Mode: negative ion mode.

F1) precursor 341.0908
intense, over 30%: [96.9600 [HO4S-], 341.0907 [C12H21O9S- (precursor)]]
faint, up to 10%: [59.0138, 71.0137, 79.9574, 80.9651, 101.0241, 135.0453, 138.9704, 241.0021 [C6H9O8S-]]
Result: Likely formula C12H22O9S ([M-H]-, ion C12H21O9S-). Energy setting: 27.5.

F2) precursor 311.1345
intense, over 30%: [59.0137 [C2H3O2-]]
faint, up to 10%: [251.1145]
Result: Composition C12H23O9-; not identified further. Energy setting: 27.5.

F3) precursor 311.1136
intense, over 30%: [59.0138 [C2H3O2-]]
moderate, 10 to 30%: [134.0374 [C8H6O2-•]]
faint, up to 10%: [71.0138 [C3H3O2-], 85.0294, 101.0244 [C4H5O3-], 135.0454, 136.0166, 161.0455, 231.1024, 311.1138 [C15H19O7- (precursor)]]
Result: Likely formula C15H20O7 ([M-H]-, ion C15H19O7-). Energy setting: 27.5.
Ranked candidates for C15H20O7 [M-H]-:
- CC(=O)OCC1OC(OCc2ccccc2)C(O)C(O)C1O: 0.20
- not listed: 0.80

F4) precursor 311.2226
intense, over 30%: [293.2121 [C18H29O3- (H2O lost)], 311.2224 [C18H31O4- (precursor)]]
faint, up to 10%: [59.0137 [C2H3O2-], 113.0971 [C7H13O-], 139.1128 [C9H15O-], 171.1027 [C9H15O3-], 177.1281 [C12H17O-], 195.1389 [C12H19O2-], 249.2218, 294.2148]
Result: Composition C18H31O4-; not identified further. Likely class: Fatty Acyls. Energy setting: 27.5.

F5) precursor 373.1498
intense, over 30%: [257.1392 [C13H21O5-]]
moderate, 10 to 30%: [59.0137 [C2H3O2-], 71.0138 [C3H3O2-], 71.0501 [C4H7O-], 115.0037 [C4H3O4-]]
faint, up to 10%: [133.0144 [C4H5O5-], 135.0816 [C9H11O-], 153.0919 [C9H13O2-], 177.1286 [C12H17O-], 258.1419]
Result: Likely formula C17H26O9 ([M-H]-, ion C17H25O9-). Energy setting: 27.5.

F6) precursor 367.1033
intense, over 30%: [135.0451 [C8H7O2-], 179.0349 [C9H7O4-]]
moderate, 10 to 30%: [96.9601, 99.0816 [C6H11O-], 115.0764 [C6H11O2-]]
faint, up to 10%: [71.0502 [C4H7O-], 136.0484, 143.0713 [C7H11O3-], 180.0383, 205.0712]
Result: Likely formula C17H20O9 ([M-H]-, ion C17H19O9-). Energy setting: 27.5.
Ranked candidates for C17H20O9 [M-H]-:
- Methyl chlorogenate, COC(=O)C1(O)CC(O)C(O)C(OC(=O)C=Cc2ccc(O)c(O)c2)C1: 0.19
- 3-O-caffeoyl-2-(2-butyl)-2-hydroxybutanedioic acid, CCC(C)C(O)(C(=O)O)C(OC(=O)C=Cc1ccc(O)c(O)c1)C(=O)O: 0.17
- COC1(C(=O)O)CCC(OC(=O)C=Cc2ccc(O)c(O)c2)C(O)C1O: 0.06
- 3-O-caffeoyl-1-methylquinic acid, COC1(C(=O)O)CC(O)C(O)C(OC(=O)C=Cc2ccc(O)c(O)c2)C1: 0.04
- not listed: 0.54

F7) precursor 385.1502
intense, over 30%: [59.0138 [C2H3O2-]]
faint, up to 10%: [71.0138, 96.9600]
Result: Composition C18H25O9-; not identified further. Energy setting: 27.5.

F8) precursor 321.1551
intense, over 30%: [59.0138 [C2H3O2-]]
moderate, 10 to 30%: [96.9601]
faint, up to 10%: [71.0139, 89.0245]
Result: Likely formula C14H26O8 ([M-H]-, ion C14H25O8-). Energy setting: 27.5.

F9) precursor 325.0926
intense, over 30%: [119.0502 [C8H7O-]]
faint, up to 10%: [71.0138 [C3H3O2-], 101.0246, 101.0395 [C8H5-], 113.0246, 117.0346, 120.0536, 161.0455]
Result: Likely formula C15H18O8 ([M-H]-, ion C15H17O8-). Energy setting: 27.5.
Ranked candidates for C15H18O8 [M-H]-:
- O=C(O)C(=Cc1ccccc1)OC1OC(CO)C(O)C(O)C1O: 0.25
- C=C(C(=O)O)c1ccc(OC2OC(CO)C(O)C(O)C2O)cc1: 0.03
- not listed: 0.72

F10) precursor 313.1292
intense, over 30%: [197.1182 [C11H17O3-]]
moderate, 10 to 30%: [71.0138 [C3H3O2-], 73.0294 [C3H5O2-], 115.0037 [C4H3O4-]]
faint, up to 10%: [115.0764 [C6H11O2-], 135.0451 [C8H7O2-], 135.1180 [C10H15-], 152.0114, 155.1077 [C9H15O2-], 179.1075 [C11H15O2-]]
Result: Likely formula C15H22O7 ([M-H]-, ion C15H21O7-). Energy setting: 27.5.

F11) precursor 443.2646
intense, over 30%: [59.0137 [C2H3O2-]]
moderate, 10 to 30%: [309.2069]
faint, up to 10%: [91.0400 [C3H7O3-], 197.1182 [C11H17O3-], 291.1964 [C18H27O3-]]
Result: Composition C23H39O8-; not identified further. Energy setting: 27.5.

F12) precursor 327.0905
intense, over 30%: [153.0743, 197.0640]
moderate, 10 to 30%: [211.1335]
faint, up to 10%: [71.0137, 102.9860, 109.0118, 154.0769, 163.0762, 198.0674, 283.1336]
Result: Not annotated. Energy setting: 27.5.

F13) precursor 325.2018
intense, over 30%: [325.2017 [C18H29O5- (precursor)]]
moderate, 10 to 30%: [279.1965 [C17H27O3- (CH2O2 lost)]]
faint, up to 10%: [141.0921 [C8H13O2-], 197.1180 [C11H17O3-], 199.1340 [C11H19O3-], 227.1286 [C12H19O4- (C6H10O lost)], 229.1442 [C12H21O4- (C6H8O lost)], 261.1851, 283.1904, 307.1914 [C18H27O4- (H2O lost)]]
Result: Composition C18H29O5-; not identified further. Energy setting: 27.5.

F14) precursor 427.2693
intense, over 30%: [59.0138 [C2H3O2-]]
faint, up to 10%: [293.2126 [C18H29O3-]]
Result: Composition C23H39O7-; not identified further. Energy setting: 27.5.

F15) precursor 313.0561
intense, over 30%: [135.0452 [C8H7O2-]]
moderate, 10 to 30%: [71.0138 [C3H3O2-], 115.0036 [C4H3O4-], 133.0142 [C4H5O5-]]
faint, up to 10%: [59.0139, 89.0246, 136.0486, 153.0558 [C8H9O3-], 171.0514, 197.0454 [C9H9O5-]]
Result: Likely formula C13H14O9 ([M-H]-, ion C13H13O9-). Energy setting: 27.5.

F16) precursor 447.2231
intense, over 30%: [59.0138 [C2H3O2-]]
moderate, 10 to 30%: [71.0138 [C3H3O2-], 89.0244 [C3H5O3-], 227.0348 [C13H7O4-], 255.0296, 284.0324]
faint, up to 10%: [101.0243 [C4H5O3-], 113.0246 [C5H5O3-], 116.9286, 119.0352 [C4H7O4-]]
Result: Composition C21H35O10-; not identified further. Energy setting: 27.5.

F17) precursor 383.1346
intense, over 30%: [59.0138 [C2H3O2-], 223.1338 [C13H19O3-], 267.1237 [C14H19O5-]]
moderate, 10 to 30%: [71.0138 [C3H3O2-], 115.0037 [C4H3O4-], 133.0143 [C4H5O5-]]
faint, up to 10%: [96.9600, 224.1372, 267.1591, 383.1348 [C18H23O9- (precursor)]]
Result: Composition C18H23O9-; not identified further. Energy setting: 27.5.

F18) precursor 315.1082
intense, over 30%: [155.1077 [C9H15O2-], 199.0974 [C10H15O4-]]
moderate, 10 to 30%: [71.0138 [C3H3O2-], 115.0036 [C4H3O4-]]
faint, up to 10%: [73.0294, 137.0972 [C9H13O-], 156.1106, 200.1008]
Result: Likely formula C14H20O8 ([M-H]-, ion C14H19O8-). Energy setting: 27.5.

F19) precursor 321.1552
intense, over 30%: [59.0138 [C2H3O2-]]
faint, up to 10%: [261.1348]
Result: Likely formula C14H26O8 ([M-H]-, ion C14H25O8-). Energy setting: 27.5.

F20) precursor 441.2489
intense, over 30%: [59.0137 [C2H3O2-], 73.0294 [C3H5O2-]]
moderate, 10 to 30%: [71.0138 [C3H3O2-], 101.0244 [C4H5O3-], 113.0244 [C5H5O3-]]
faint, up to 10%: [83.0138 [C4H3O2-], 85.0294 [C4H5O2-], 89.0244 [C3H5O3-], 143.0346, 161.0454]
Result: Likely formula C23H38O8 ([M-H]-, ion C23H37O8-). Energy setting: 27.5.

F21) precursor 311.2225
intense, over 30%: [171.1025 [C9H15O3-], 311.2222 [C18H31O4- (precursor)]]
moderate, 10 to 30%: [139.1129 [C9H15O-], 185.1183 [C10H17O3-], 293.2120]
faint, up to 10%: [59.0139 [C2H3O2-], 127.1128 [C8H15O-], 183.1023 [C10H15O3-], 201.1129 [C10H17O4-], 275.2025 [C18H27O2- (2 H2O lost)]]
Result: Composition C18H31O4-; not identified further. Energy setting: 27.5.

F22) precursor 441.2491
intense, over 30%: [59.0138 [C2H3O2-]]
faint, up to 10%: [71.0138 [C3H3O2-], 85.0294, 89.0244, 101.0244, 113.0244]
Result: Likely formula C23H38O8 ([M-H]-, ion C23H37O8-). Energy setting: 27.5.

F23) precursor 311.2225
intense, over 30%: [311.2225 [C18H31O4- (precursor)]]
moderate, 10 to 30%: [183.1389 [C11H19O2-]]
faint, up to 10%: [58.0059, 59.0138 [C2H3O2-], 127.0768 [C7H11O2-], 201.1131 [C10H17O4-], 213.1498 [C12H21O3- (C6H10O lost)], 223.1340 [C13H19O3- (C5H12O lost)], 241.1448 [C13H21O4- (C5H10 lost)], 293.2114]
Result: Composition C18H31O4-; not identified further. Likely class: Fatty Acyls. Energy setting: 27.5.

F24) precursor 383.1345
intense, over 30%: [59.0137 [C2H3O2-], 223.1337 [C13H19O3-], 267.1234]
moderate, 10 to 30%: [71.0137 [C3H3O2-], 115.0037 [C4H3O4-]]
faint, up to 10%: [96.9600, 133.0141 [C4H5O5-], 161.1334, 224.1373, 268.1266]
Result: Likely formula C18H24O9 ([M-H]-, ion C18H23O9-). Energy setting: 27.5.

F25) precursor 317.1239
intense, over 30%: [73.0294 [C3H5O2-], 201.1131 [C10H17O4-]]
moderate, 10 to 30%: [71.0138 [C3H3O2-], 115.0037 [C4H3O4-], 157.0868 [C8H13O3-]]
faint, up to 10%: [127.0765, 133.0143, 135.0456, 201.0759, 202.1167]
Result: Composition C14H21O8-; not identified further. Energy setting: 27.5.

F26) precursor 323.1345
intense, over 30%: [59.0138 [C2H3O2-], 71.0138 [C3H3O2-], 89.0244 [C3H5O3-], 323.1344 [C13H23O9- (precursor)]]
moderate, 10 to 30%: [101.0244 [C4H5O3-], 113.0245 [C5H5O3-], 119.0350 [C4H7O4-]]
faint, up to 10%: [85.0294 [C4H5O2-], 95.0138 [C5H3O2-], 133.0141 [C4H5O5-]]
Result: Composition C13H23O9-; not identified further. Energy setting: 27.5.

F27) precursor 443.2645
intense, over 30%: [59.0137 [C2H3O2-]]
faint, up to 10%: [61.9882, 71.0139, 291.1966, 309.2069]
Result: Composition C23H39O8-; not identified further. Energy setting: 27.5.

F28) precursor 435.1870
intense, over 30%: [181.0869 [C10H13O3-]]
moderate, 10 to 30%: [59.0138 [C2H3O2-], 83.0502 [C5H7O-], 125.0244 [C6H5O3-], 199.0974 [C10H15O4-], 253.0925]
faint, up to 10%: [71.0138 [C3H3O2-], 101.0244 [C4H5O3-], 135.0814 [C9H11O-], 187.0248 [C7H7O6-]]
Result: Composition C19H31O11-; not identified further. Energy setting: 27.5.

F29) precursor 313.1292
intense, over 30%: [197.1182 [C11H17O3-]]
moderate, 10 to 30%: [71.0138 [C3H3O2-], 73.0294 [C3H5O2-], 115.0037 [C4H3O4-]]
faint, up to 10%: [115.0764 [C6H11O2-], 135.0451 [C8H7O2-], 135.1180 [C10H15-], 152.0114, 155.1077 [C9H15O2-], 179.1075 [C11H15O2-]]
Result: Likely formula C15H22O7 ([M-H]-, ion C15H21O7-). Energy setting: 27.5.

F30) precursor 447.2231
intense, over 30%: [59.0137 [C2H3O2-], 96.9600, 331.2485, 447.2225 [C21H35O10- (precursor)]]
moderate, 10 to 30%: [71.0138 [C3H3O2-], 73.0294 [C3H5O2-], 101.0244 [C4H5O3-], 199.1337 [C11H19O3-], 387.2020, 405.2123]
Result: Composition C21H35O10-; not identified further. Energy setting: 27.5.

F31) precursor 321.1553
intense, over 30%: [59.0138 [C2H3O2-]]
faint, up to 10%: [71.0138, 89.0245]
Result: Likely formula C14H26O8 ([M-H]-, ion C14H25O8-). Energy setting: 27.5.

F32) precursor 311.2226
intense, over 30%: [171.1026 [C9H15O3-], 311.2227 [C18H31O4- (precursor)]]
moderate, 10 to 30%: [293.2117]
faint, up to 10%: [127.1126 [C8H15O-], 139.1130 [C9H15O-], 185.1181 [C10H17O3-], 197.1181 [C11H17O3-], 201.1134 [C10H17O4-], 211.1341 [C12H19O3-], 275.2007]
Result: Composition C18H31O4-; not identified further. Energy setting: 27.5.

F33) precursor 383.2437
intense, over 30%: [59.0138 [C2H3O2-]]
Result: Composition C21H35O6-; not identified further. Energy setting: 27.5.

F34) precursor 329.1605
intense, over 30%: [102.9859, 213.1494 [C12H21O3-]]
moderate, 10 to 30%: [71.0138 [C3H3O2-], 183.1389 [C11H19O2-]]
faint, up to 10%: [58.9960, 59.0137, 115.0037 [C4H3O4-], 195.1389 [C12H19O2-], 214.1529]
Result: Likely formula C16H26O7 ([M-H]-, ion C16H25O7-). Energy setting: 27.5.

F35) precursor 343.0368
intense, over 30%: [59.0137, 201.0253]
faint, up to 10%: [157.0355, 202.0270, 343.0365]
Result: Unassigned. Energy setting: 27.5.

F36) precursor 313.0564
intense, over 30%: [135.0452 [C8H7O2-]]
moderate, 10 to 30%: [133.0143 [C4H5O5-], 153.0558 [C8H9O3-], 197.0453 [C9H9O5-]]
faint, up to 10%: [71.0137 [C3H3O2-], 115.0037 [C4H3O4-], 123.0452, 136.0486]
Result: Likely formula C13H14O9 ([M-H]-, ion C13H13O9-). Energy setting: 27.5.

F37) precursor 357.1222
intense, over 30%: [96.9601 [HO4S-], 357.1223 [C13H25O9S- (precursor)]]
faint, up to 10%: [59.0138, 71.0138 [C3H3O2-], 79.9574, 80.9652, 83.0138 [C4H3O2-], 115.0039, 133.0142, 241.0022]
Result: Likely formula C13H26O9S ([M-H]-, ion C13H25O9S-). Energy setting: 27.5.

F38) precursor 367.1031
intense, over 30%: [135.0452 [C8H7O2-], 179.0349 [C9H7O4-]]
moderate, 10 to 30%: [96.9601, 99.0815 [C6H11O-], 115.0765 [C6H11O2-], 143.0714 [C7H11O3-]]
faint, up to 10%: [59.0138 [C2H3O2-], 71.0138 [C3H3O2-], 71.0501 [C4H7O-], 205.0713]
Result: Likely formula C17H20O9 ([M-H]-, ion C17H19O9-). Energy setting: 27.5.
Ranked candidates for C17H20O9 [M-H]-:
- Methyl chlorogenate, COC(=O)C1(O)CC(O)C(O)C(OC(=O)C=Cc2ccc(O)c(O)c2)C1: 0.19
- 3-O-caffeoyl-2-(2-butyl)-2-hydroxybutanedioic acid, CCC(C)C(O)(C(=O)O)C(OC(=O)C=Cc1ccc(O)c(O)c1)C(=O)O: 0.17
- COC1(C(=O)O)CCC(OC(=O)C=Cc2ccc(O)c(O)c2)C(O)C1O: 0.06
- 3-O-caffeoyl-1-methylquinic acid, COC1(C(=O)O)CC(O)C(O)C(OC(=O)C=Cc2ccc(O)c(O)c2)C1: 0.04
- not listed: 0.54

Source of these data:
Source given for the study: Solanum nigrum
Instrument: Q Exactive
Project: Reference metabolome of Solanum nigrum, several tissues, redundant spectra removed
